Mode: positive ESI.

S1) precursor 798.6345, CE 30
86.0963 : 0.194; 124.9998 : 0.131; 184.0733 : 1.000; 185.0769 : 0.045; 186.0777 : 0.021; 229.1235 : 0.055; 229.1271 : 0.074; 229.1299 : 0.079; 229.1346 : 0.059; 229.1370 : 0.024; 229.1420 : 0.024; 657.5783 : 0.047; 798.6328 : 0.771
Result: Level 3: PC O-38:3 | C46H88NO7P | [M+H]+.
Annotated peaks: 86.0963 C5H12N+; 124.9998 C2H6O4P+; 184.0733 C5H15NO4P+; 798.6328 C46H89NO7P+ (precursor)

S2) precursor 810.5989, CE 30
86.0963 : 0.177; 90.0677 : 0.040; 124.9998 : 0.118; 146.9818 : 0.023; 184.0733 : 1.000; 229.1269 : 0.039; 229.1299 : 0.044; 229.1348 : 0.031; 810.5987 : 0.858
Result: Ion C46H85NO8P+, likely [M+H]+ of C46H84NO8P; structure open.
Annotated peaks: 86.0963 C5H12N+; 124.9998 C2H6O4P+; 184.0733 C5H15NO4P+; 810.5987 C46H85NO8P+ (precursor)

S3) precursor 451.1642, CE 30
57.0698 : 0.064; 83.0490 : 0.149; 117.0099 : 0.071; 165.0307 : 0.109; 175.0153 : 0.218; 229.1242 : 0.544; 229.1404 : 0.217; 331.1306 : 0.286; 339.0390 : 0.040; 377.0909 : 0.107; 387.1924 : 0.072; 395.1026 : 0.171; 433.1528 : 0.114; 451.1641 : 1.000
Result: Formula C18H20F2N8O4 ([M+H]+), rings plus double bonds: 12. No structure assigned.
Annotated peaks: 57.0698 C4H9+; 83.0490 C5H7O+; 117.0099 C3H2FN2O2+; 165.0307 C4H6FN2O4+; 331.1306 C15H16FN6O2+; 339.0390 C10H5F2N8O4+; 377.0909 C14H11F2N8O3+ (C4H10O lost); 395.1026 C14H13F2N8O4+ (C4H8 lost); 433.1528 C18H19F2N8O3+ (H2O lost); 451.1641 C18H21F2N8O4+ (precursor)

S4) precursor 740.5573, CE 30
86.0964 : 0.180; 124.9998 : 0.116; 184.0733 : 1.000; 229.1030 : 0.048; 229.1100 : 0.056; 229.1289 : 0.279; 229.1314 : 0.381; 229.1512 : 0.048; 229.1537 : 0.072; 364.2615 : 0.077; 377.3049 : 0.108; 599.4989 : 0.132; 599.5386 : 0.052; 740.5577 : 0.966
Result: The ion is C42H79NO7P+. Likely class: Glycerophospholipids.
Annotated peaks: 86.0964 C5H12N+; 124.9998 C2H6O4P+; 184.0733 C5H15NO4P+; 364.2615 C18H39NO4P+; 377.3049 C24H41O3+; 599.5386 C40H71O3+; 740.5577 C42H79NO7P+ (precursor)

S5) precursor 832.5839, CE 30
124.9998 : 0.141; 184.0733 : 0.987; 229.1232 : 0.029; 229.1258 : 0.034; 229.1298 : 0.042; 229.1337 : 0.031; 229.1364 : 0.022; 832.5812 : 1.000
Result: [M+H]+ of PC 40:7, C48H82NO8P (rule-based lipid annotation).
Annotated peaks: 124.9998 C2H6O4P+; 184.0733 C5H15NO4P+; 832.5812 C48H83NO8P+ (precursor)

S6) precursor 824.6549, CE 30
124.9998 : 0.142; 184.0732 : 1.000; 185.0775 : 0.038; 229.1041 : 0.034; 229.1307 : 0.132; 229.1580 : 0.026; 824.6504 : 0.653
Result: Level 3: PC O-40:4 | C48H90NO7P | [M+H]+.
Annotated peaks: 124.9998 C2H6O4P+; 184.0732 C5H15NO4P+; 824.6504 C48H91NO7P+ (precursor)

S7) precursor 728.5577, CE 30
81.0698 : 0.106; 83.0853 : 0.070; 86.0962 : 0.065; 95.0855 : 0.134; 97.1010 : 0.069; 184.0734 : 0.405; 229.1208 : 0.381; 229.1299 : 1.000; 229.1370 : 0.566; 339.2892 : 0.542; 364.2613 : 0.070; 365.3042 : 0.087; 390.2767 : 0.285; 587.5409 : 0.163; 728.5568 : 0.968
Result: The ion is C41H79NO7P+. Likely class: Glycerophospholipids.
Annotated peaks: 81.0698 C6H9+; 83.0853 C6H11+; 86.0962 C5H12N+; 95.0855 C7H11+; 97.1010 C7H13+; 184.0734 C5H15NO4P+; 339.2892 C21H39O3+; 364.2613 C18H39NO4P+; 365.3042 C23H41O3+; 390.2767 C20H41NO4P+; 587.5409 C39H71O3+; 728.5568 C41H79NO7P+ (precursor)

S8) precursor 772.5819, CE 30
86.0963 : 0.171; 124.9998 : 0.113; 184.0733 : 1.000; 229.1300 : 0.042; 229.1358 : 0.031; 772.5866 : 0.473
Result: The ion is C43H83NO8P+.
Annotated peaks: 86.0963 C5H12N+; 124.9998 C2H6O4P+; 184.0733 C5H15NO4P+; 772.5866 C43H83NO8P+ (precursor)

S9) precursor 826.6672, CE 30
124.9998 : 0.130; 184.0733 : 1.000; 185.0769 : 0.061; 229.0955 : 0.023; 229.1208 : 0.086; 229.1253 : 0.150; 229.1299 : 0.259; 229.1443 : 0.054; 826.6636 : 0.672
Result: [M+H]+ of PC O-40:3, C48H92NO7P (rule-based lipid annotation). Only the total of carbons and double bonds is known.
Annotated peaks: 124.9998 C2H6O4P+; 184.0733 C5H15NO4P+; 826.6636 C48H93NO7P+ (precursor)

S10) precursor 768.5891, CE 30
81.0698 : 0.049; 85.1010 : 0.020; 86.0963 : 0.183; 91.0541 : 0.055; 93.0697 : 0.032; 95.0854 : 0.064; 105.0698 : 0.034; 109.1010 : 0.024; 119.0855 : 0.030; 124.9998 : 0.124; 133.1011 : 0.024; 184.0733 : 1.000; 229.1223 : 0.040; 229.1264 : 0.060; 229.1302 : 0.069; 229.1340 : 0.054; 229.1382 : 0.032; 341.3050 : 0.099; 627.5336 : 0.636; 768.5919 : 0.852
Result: [M+H]+ of PC O-36:4, C44H82NO7P (rule-based lipid annotation).
Annotated peaks: 81.0698 C6H9+; 86.0963 C5H12N+; 91.0541 C7H7+; 95.0854 C7H11+; 124.9998 C2H6O4P+; 184.0733 C5H15NO4P+; 341.3050 C21H41O3+; 627.5336 C41H71O4+; 768.5919 C44H83NO7P+ (precursor)

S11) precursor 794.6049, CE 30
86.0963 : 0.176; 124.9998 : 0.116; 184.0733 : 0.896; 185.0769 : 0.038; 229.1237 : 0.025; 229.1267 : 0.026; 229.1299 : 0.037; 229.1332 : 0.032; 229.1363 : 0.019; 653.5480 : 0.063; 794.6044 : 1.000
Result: ether phosphatidylcholine; PC O-38:5; C46H84NO7P; [M+H]+. Sum composition; the individual chains are not resolved.
Annotated peaks: 86.0963 C5H12N+; 124.9998 C2H6O4P+; 184.0733 C5H15NO4P+; 794.6044 C46H85NO7P+ (precursor)

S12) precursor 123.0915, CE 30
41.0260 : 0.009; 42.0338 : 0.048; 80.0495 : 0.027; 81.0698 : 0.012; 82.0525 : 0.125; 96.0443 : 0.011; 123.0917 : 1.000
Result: The ion is C7H11N2+.
Annotated peaks: 42.0338 C2H4N+ (C5H7N lost); 80.0495 C5H6N+ (C2H5N lost); 81.0698 C6H9+ (CH2N2 lost); 123.0917 C7H11N2+ (precursor)

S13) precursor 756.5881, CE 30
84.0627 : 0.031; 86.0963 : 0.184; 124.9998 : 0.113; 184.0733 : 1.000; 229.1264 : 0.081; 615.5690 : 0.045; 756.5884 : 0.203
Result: The ion is C43H83NO7P+. Likely class: Glycerophospholipids.
Annotated peaks: 86.0963 C5H12N+; 124.9998 C2H6O4P+; 184.0733 C5H15NO4P+; 615.5690 C41H75O3+; 756.5884 C43H83NO7P+ (precursor)

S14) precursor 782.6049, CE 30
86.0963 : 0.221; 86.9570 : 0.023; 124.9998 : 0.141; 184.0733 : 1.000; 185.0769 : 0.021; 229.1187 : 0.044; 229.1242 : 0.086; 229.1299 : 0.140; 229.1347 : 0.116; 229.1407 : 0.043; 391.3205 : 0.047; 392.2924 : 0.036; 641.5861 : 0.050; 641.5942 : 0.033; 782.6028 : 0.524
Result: The ion is C45H85NO7P+.
Annotated peaks: 86.0963 C5H12N+; 124.9998 C2H6O4P+; 184.0733 C5H15NO4P+; 391.3205 C25H43O3+; 641.5861 C43H77O3+; 782.6028 C45H85NO7P+ (precursor)

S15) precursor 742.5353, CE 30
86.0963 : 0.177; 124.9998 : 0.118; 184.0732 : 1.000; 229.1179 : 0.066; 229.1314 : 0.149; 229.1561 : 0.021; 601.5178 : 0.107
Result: The ion is C41H77NO8P+. Likely class: Glycerophospholipids.
Annotated peaks: 86.0963 C5H12N+; 124.9998 C2H6O4P+; 184.0732 C5H15NO4P+; 601.5178 C39H69O4+

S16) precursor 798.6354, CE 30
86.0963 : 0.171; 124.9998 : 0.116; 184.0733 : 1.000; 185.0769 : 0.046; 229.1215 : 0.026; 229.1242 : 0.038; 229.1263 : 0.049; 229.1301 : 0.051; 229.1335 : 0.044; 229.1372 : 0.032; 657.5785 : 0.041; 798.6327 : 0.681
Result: Level 3: PC O-38:3 | C46H88NO7P | [M+H]+.
Annotated peaks: 86.0963 C5H12N+; 124.9998 C2H6O4P+; 184.0733 C5H15NO4P+; 798.6327 C46H89NO7P+ (precursor)

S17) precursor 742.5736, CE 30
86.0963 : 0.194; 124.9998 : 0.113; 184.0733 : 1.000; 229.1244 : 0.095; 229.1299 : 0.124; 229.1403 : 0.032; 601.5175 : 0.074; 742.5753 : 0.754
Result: ether phosphatidylcholine; PC O-34:3; C42H80NO7P; [M+H]+.
Annotated peaks: 86.0963 C5H12N+; 124.9998 C2H6O4P+; 184.0733 C5H15NO4P+; 601.5175 C39H69O4+; 742.5753 C42H81NO7P+ (precursor)

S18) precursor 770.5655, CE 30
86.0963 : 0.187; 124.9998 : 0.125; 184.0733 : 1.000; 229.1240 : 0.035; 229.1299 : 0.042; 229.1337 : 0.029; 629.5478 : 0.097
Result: The ion is C43H81NO8P+. Likely class: Glycerophospholipids.
Annotated peaks: 86.0963 C5H12N+; 124.9998 C2H6O4P+; 184.0733 C5H15NO4P+

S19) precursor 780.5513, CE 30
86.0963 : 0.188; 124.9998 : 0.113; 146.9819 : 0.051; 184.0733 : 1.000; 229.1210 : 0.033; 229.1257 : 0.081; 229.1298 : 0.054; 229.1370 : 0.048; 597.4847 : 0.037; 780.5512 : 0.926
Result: Ion C44H79NO8P+, likely [M+H]+ of C44H78NO8P; structure open. Likely class: Glycerophospholipids.
Annotated peaks: 86.0963 C5H12N+; 124.9998 C2H6O4P+; 184.0733 C5H15NO4P+; 780.5512 C44H79NO8P+ (precursor)

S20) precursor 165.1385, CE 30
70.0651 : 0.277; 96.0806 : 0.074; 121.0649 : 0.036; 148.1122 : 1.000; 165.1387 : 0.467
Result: Ion C10H17N2+, likely [M+H]+ of C10H16N2; structure open.
Annotated peaks: 70.0651 C4H8N+ (C6H9N lost); 96.0806 C6H10N+ (C4H7N lost); 148.1122 C10H14N+ (NH3 lost); 165.1387 C10H17N2+ (precursor)
